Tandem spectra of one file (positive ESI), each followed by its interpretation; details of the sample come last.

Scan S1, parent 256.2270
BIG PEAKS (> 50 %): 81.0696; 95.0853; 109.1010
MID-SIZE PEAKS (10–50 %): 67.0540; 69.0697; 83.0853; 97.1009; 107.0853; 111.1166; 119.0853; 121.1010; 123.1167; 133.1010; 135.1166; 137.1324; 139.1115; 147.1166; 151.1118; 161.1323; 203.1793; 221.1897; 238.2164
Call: The ion is C15H30NO2+. Confidence 0.99. RT 1076 s.

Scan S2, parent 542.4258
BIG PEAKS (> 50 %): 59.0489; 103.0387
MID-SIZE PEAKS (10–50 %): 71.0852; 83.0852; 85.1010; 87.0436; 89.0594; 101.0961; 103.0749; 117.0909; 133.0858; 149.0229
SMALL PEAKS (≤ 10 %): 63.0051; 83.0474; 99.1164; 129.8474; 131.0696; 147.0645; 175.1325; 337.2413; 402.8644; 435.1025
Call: Likely formula C27H56O9 ([M+NH4]+, ion C27H60NO9+). Class: Organooxygen compounds. Confidence 0.96. RT 1087 s.
Candidates for C27H56O9 [M+NH4]+, with the chance of each: CCCOC(C)COC(C)COC(C)COC(C)COC(C)COC(C)COC(C)COC(C)CO (0.18) | CC(O)COC(C)COC(C)COC(C)COC(C)COC(C)COC(C)COC(C)COC(C)C (in silico) (0.05) | none of these (0.77)

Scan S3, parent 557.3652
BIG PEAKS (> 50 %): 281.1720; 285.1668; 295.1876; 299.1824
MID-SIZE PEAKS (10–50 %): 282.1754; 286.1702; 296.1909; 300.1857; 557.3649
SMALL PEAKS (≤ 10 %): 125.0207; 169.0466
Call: Likely formula C28H54O9 ([M+Na]+, ion C28H54NaO9+). Confidence 0.92. RT 1108 s.

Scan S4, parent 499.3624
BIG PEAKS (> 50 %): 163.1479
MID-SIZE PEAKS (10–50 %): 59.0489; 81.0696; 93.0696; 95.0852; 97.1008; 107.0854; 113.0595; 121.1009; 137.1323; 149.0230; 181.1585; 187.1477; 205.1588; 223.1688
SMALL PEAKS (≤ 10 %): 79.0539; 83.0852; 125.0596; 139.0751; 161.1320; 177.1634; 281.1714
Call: Tentative composition C28H51O7+. This ion alone may not settle the call. Confidence 0.63. RT 1116 s.

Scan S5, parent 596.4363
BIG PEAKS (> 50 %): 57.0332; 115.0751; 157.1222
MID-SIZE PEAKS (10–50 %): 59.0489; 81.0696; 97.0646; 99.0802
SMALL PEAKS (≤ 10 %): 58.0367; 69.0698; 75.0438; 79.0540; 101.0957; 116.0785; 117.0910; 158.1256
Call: Likely formula C30H58O10 ([M+NH4]+, ion C30H62NO10+). Class: Organooxygen compounds. Confidence 0.97. RT 1134 s.
Candidates for C30H58O10 [M+NH4]+, with the chance of each: C=CCOCC(C)OCC(C)OCC(C)OCC(C)OCC(C)OCC(C)OCC(C)OCC(C)OCC1CO1 (in silico) (0.18) | none of these (0.82)

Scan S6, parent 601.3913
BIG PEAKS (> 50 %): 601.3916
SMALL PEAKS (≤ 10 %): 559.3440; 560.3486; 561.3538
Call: Likely formula C30H58O10 ([M+Na]+, ion C30H58NaO10+). Class: Organooxygen compounds. This ion alone may not settle the call. Confidence 0.91. RT 1134 s.

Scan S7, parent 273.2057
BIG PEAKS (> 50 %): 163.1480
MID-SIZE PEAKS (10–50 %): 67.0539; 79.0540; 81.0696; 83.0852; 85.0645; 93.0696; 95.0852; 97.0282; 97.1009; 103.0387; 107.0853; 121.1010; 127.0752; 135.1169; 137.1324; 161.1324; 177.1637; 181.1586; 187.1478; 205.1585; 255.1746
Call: Likely formula C15H28O4 ([M+H]+, ion C15H29O4+). Confidence 0.77. RT 1139 s.

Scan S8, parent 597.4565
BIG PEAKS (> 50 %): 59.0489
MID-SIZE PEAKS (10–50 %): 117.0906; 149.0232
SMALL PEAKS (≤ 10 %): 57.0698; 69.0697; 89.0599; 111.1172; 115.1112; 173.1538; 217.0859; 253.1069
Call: The ion is C31H65O10+. Class: Organooxygen compounds. Confidence 0.99. RT 1183 s.

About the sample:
Source given for the study: environmental samples
Mass spectrometer: Q Exactive
Preparation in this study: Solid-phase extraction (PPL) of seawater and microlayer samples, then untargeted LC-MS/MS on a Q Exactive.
Run details: material: filter; extract: solid-phase extraction (PPL); setting: seaspray mesocosm
Dataset: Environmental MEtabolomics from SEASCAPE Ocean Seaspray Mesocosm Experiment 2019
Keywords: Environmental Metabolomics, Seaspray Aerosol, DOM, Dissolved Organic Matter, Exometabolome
